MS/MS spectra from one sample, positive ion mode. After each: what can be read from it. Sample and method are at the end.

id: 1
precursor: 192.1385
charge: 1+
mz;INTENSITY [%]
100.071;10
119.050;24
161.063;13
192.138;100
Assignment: The ion is C12H18NO+. Likely class: Benzene and substituted derivatives. Estimated probability 0.98. tR 254 s.
Peak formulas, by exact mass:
  192.138 C12H18NO+ precursor
  119.050 C8H7O+ (loss of C4H11N)

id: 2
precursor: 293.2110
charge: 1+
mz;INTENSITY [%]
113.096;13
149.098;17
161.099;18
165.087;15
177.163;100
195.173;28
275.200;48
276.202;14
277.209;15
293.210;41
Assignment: The ion is C18H29O3+. Estimated probability 0.93. tR 292 s.
Peak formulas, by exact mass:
  293.210 C18H29O3+ precursor
  275.200 C18H27O2+ (loss of H2O)
  195.173 C13H23O+ (loss of C5H6O2)
  177.163 C13H21+ (loss of C5H8O3)
  113.096 C7H13O+ (loss of C11H16O2)

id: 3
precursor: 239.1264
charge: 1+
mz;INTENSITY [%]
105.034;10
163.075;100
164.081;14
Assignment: C13H19O4+; most likely C13H18O4 as [M+H]+. No structure assigned. Likely class: Benzene and substituted derivatives. Estimated probability 1.00. tR 243 s.
Peak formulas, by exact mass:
  163.075 C10H11O2+ (loss of C3H8O2)
  105.034 C7H5O+ (loss of C6H14O3)
Candidates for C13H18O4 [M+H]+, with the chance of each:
  1-(2-hydroxypropoxy)propan-2-yl benzoate, CC(O)COCC(C)OC(=O)c1ccccc1 (30%)
  3-(3-hydroxypropoxy)propyl benzoate, O=C(OCCCOCCCO)c1ccccc1 (12%)
  2-(2-hydroxypropoxy)propyl benzoate, CC(O)COC(C)COC(=O)c1ccccc1 (6%)
  1-(1-hydroxypropan-2-yloxy)propan-2-yl benzoate, CC(CO)OCC(C)OC(=O)c1ccccc1 (6%)
  2-(1-hydroxypropan-2-yloxy)propyl benzoate, CC(CO)OC(C)COC(=O)c1ccccc1 (3%)
  something else (43%)

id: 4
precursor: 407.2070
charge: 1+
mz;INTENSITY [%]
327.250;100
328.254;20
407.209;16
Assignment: C17H36NaO7S+; most likely C17H36O7S as [M+Na]+. No structure assigned. Likely class: Organic sulfuric acids and derivatives. Estimated probability 0.94. tR 321 s.
Peak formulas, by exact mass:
  407.209 C17H36NaO7S+ precursor
  327.250 C17H36NaO4+ (loss of SO3)
Candidates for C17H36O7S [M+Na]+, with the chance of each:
  2-[2-(2-undecoxyethoxy)ethoxy]ethyl hydrogen sulfate, CCCCCCCCCCCOCCOCCOCCOS(=O)(=O)O (46%)
  something else (54%)

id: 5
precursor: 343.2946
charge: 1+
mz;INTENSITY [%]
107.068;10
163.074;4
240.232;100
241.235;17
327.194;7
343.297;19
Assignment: The ion is C19H39N2O3+. Likely class: Carboxylic acids and derivatives. Estimated probability 1.00. tR 297 s.
Peak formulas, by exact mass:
  343.297 C19H39N2O3+ precursor
  240.232 C15H30NO+ (loss of C4H9NO2)
  163.074 C10H11O2+ (loss of C9H28N2O)

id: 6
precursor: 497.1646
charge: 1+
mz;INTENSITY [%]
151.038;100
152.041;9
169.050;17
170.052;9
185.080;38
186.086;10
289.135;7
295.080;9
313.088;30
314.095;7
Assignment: C23H29O12+; most likely C23H28O12 as [M+H]+. No structure assigned. Likely class: Tannins. Estimated probability 0.94. tR 198 s.
Peak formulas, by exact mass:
  295.080 C14H15O7+
  185.080 C9H13O4+
  169.050 C8H9O4+
  151.038 C8H7O3+
Candidates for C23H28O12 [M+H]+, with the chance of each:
  COc1cc(C(=O)OCC2OC(Oc3cc(OC)c(OC)c(OC)c3)C(O)C(O)C2O)ccc1O (52%)
  something else (48%)

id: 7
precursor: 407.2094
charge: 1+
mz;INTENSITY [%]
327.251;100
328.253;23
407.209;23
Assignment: C17H36NaO7S+; most likely C17H36O7S as [M+Na]+. No structure assigned. Likely class: Organic sulfuric acids and derivatives. Estimated probability 0.93. tR 314 s.
Peak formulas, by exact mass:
  407.209 C17H36NaO7S+ precursor
  327.251 C17H36NaO4+ (loss of SO3)
Candidates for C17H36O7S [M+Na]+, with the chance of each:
  2-[2-(2-undecoxyethoxy)ethoxy]ethyl hydrogen sulfate, CCCCCCCCCCCOCCOCCOCCOS(=O)(=O)O (46%)
  something else (54%)

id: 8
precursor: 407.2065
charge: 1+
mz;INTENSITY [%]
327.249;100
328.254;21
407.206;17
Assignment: C17H36NaO7S+; most likely C17H36O7S as [M+Na]+. No structure assigned. Likely class: Organic sulfuric acids and derivatives. Estimated probability 0.94. tR 320 s.
Peak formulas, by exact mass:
  407.206 C17H36NaO7S+ precursor
  327.249 C17H36NaO4+ (loss of SO3)
Candidates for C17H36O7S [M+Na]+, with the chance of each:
  2-[2-(2-undecoxyethoxy)ethoxy]ethyl hydrogen sulfate, CCCCCCCCCCCOCCOCCOCCOS(=O)(=O)O (46%)
  something else (54%)

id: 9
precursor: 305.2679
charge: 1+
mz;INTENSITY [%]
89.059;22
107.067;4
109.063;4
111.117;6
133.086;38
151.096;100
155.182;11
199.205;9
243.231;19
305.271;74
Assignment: C17H37O4+; most likely C17H36O4 as [M+H]+. No structure assigned. Likely class: Organooxygen compounds. Estimated probability 0.97. tR 322 s.
Peak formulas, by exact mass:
  305.271 C17H37O4+ precursor
  243.231 C15H31O2+ (loss of C2H6O2)
  199.205 C13H27O+ (loss of C4H10O3)
  151.096 C6H15O4+ (loss of C11H22)
  111.117 C8H15+ (loss of C9H22O4)
Candidates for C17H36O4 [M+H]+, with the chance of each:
  2-[2-(2-undecoxyethoxy)ethoxy]ethanol, CCCCCCCCCCCOCCOCCOCCO (59%)
  something else (41%)

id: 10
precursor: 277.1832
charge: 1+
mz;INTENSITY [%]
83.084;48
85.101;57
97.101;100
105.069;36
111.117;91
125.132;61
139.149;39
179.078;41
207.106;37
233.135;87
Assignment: The ion is C14H29O3S+. Estimated probability 0.97. tR 272 s.
Peak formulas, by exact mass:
  139.149 C10H19+ (loss of C4H10O3S)
  125.132 C9H17+ (loss of C5H12O3S)
  111.117 C8H15+ (loss of C6H14O3S)
  105.069 C8H9+ (loss of C6H20O3S)
  97.101 C7H13+ (loss of C7H16O3S)
  85.101 C6H13+ (loss of C8H16O3S)
  83.084 C6H11+ (loss of C8H18O3S)

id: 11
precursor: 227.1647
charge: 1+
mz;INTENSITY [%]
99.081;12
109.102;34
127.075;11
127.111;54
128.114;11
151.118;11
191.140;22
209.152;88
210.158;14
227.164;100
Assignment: C13H23O3+; most likely C13H22O3 as [M+H]+. No structure assigned. Estimated probability 0.91. tR 176 s.
Peak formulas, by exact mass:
  227.164 C13H23O3+ precursor
  209.152 C13H21O2+ (loss of H2O)
  127.111 C8H15O+ (loss of C5H8O2)
  127.075 C7H11O2+ (loss of C6H12O)
  109.102 C8H13+ (loss of C5H10O3)
  99.081 C6H11O+ (loss of C7H12O2)

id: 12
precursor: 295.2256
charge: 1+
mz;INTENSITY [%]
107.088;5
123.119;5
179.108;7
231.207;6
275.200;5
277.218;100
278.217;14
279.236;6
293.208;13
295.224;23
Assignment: C18H31O3+; most likely C18H30O3 as [M+H]+. No structure assigned. Estimated probability 0.96. tR 371 s.
Peak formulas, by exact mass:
  295.224 C18H31O3+ precursor
  277.218 C18H29O2+ (loss of H2O)

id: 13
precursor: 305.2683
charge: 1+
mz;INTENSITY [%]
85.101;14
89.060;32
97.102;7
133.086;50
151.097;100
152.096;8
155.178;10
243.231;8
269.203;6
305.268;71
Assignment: C17H37O4+; most likely C17H36O4 as [M+H]+. No structure assigned. Likely class: Organooxygen compounds. Estimated probability 0.97. tR 324 s.
Peak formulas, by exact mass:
  305.268 C17H37O4+ precursor
  243.231 C15H31O2+ (loss of C2H6O2)
  155.178 C11H23+ (loss of C6H14O4)
  151.097 C6H15O4+ (loss of C11H22)
  97.102 C7H13+
  85.101 C6H13+
Candidates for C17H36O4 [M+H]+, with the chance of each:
  2-[2-(2-undecoxyethoxy)ethoxy]ethanol, CCCCCCCCCCCOCCOCCOCCO (59%)
  something else (41%)

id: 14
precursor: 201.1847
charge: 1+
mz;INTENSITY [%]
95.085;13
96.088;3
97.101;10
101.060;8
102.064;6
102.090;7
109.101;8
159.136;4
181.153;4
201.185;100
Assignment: The ion is C12H25O2+. Estimated probability 0.98. tR 371 s.
Peak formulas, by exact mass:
  201.185 C12H25O2+ precursor
  159.136 C9H19O2+ (loss of C3H6)
  109.101 C8H13+ (loss of C4H12O2)
  101.060 C5H9O2+ (loss of C7H16)
  97.101 C7H13+ (loss of C5H12O2)
  95.085 C7H11+ (loss of C5H14O2)

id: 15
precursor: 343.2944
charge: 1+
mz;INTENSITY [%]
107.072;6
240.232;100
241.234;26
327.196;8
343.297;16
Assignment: The ion is C19H39N2O3+. Likely class: Carboxylic acids and derivatives. Estimated probability 1.00. tR 295 s.
Peak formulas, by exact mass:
  343.297 C19H39N2O3+ precursor
  240.232 C15H30NO+ (loss of C4H9NO2)

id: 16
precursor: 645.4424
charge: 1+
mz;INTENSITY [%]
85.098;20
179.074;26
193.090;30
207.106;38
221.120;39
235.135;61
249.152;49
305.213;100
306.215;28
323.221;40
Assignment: The ion is C32H69O8S2+. Estimated probability 0.95. tR 313 s.
Peak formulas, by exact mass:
  323.221 C19H31O4+
  249.152 C12H25O3S+
  235.135 C11H23O3S+
  221.120 C10H21O3S+
  207.106 C9H19O3S+
  193.090 C8H17O3S+
  179.074 C7H15O3S+

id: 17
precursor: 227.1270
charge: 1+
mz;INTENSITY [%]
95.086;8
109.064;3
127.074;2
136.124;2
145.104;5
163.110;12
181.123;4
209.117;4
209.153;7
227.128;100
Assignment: The ion is C12H19O4+. Estimated probability 0.96. tR 220 s.
Peak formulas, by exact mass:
  227.128 C12H19O4+ precursor
  209.117 C12H17O3+ (loss of H2O)
  181.123 C11H17O2+ (loss of CH2O2)
  163.110 C11H15O+ (loss of CH2O2 + H2O)
  127.074 C7H11O2+ (loss of C5H8O2)
  109.064 C7H9O+ (loss of C5H10O3)
  95.086 C7H11+ (loss of C5H8O4)

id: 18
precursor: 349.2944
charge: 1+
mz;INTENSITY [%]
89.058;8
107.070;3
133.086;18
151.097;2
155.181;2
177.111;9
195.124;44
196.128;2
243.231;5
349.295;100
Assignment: C19H41O5+; most likely C19H40O5 as [M+H]+. No structure assigned. Likely class: Organooxygen compounds. Estimated probability 0.96. tR 324 s.
Peak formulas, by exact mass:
  349.295 C19H41O5+ precursor
  243.231 C15H31O2+ (loss of C4H10O3)
  195.124 C8H19O5+ (loss of C11H22)
  151.097 C6H15O4+ (loss of C13H26O)
  107.070 C4H11O3+
Candidates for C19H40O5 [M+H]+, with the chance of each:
  2-[2-[2-(2-undecoxyethoxy)ethoxy]ethoxy]ethanol, CCCCCCCCCCCOCCOCCOCCOCCO (7%)
  2-[2-[2-(2-undecan-2-yloxyethoxy)ethoxy]ethoxy]ethanol, CCCCCCCCCC(C)OCCOCCOCCOCCO (6%)
  something else (87%)

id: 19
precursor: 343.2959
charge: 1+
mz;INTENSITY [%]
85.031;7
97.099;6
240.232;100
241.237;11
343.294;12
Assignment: The ion is C19H39N2O3+. Likely class: Carboxylic acids and derivatives. Estimated probability 1.00. tR 319 s.
Peak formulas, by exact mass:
  343.294 C19H39N2O3+ precursor
  240.232 C15H30NO+ (loss of C4H9NO2)

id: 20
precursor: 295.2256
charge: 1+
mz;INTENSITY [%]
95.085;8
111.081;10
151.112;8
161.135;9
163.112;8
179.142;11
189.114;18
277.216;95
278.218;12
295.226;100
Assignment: The ion is C18H31O3+. Likely class: Fatty Acyls. Estimated probability 1.00. tR 249 s.
Peak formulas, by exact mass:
  295.226 C18H31O3+ precursor
  277.216 C18H29O2+ (loss of H2O)
  179.142 C12H19O+ (loss of C6H12O2)
  163.112 C11H15O+ (loss of C7H16O2)
  151.112 C10H15O+ (loss of C8H16O2)
  111.081 C7H11O+ (loss of C11H20O2)
  95.085 C7H11+

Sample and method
Sample origin: Homo sapiens
Mass spectrometer: maXis
Preparation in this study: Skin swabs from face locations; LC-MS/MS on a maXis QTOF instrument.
Run details: time: day 14, 24 hours after use; treatment: Colgate facial cleanser; material: facial skin swab
Study: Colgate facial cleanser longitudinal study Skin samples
Tags: Facial cleanser, skin, temporal
Repository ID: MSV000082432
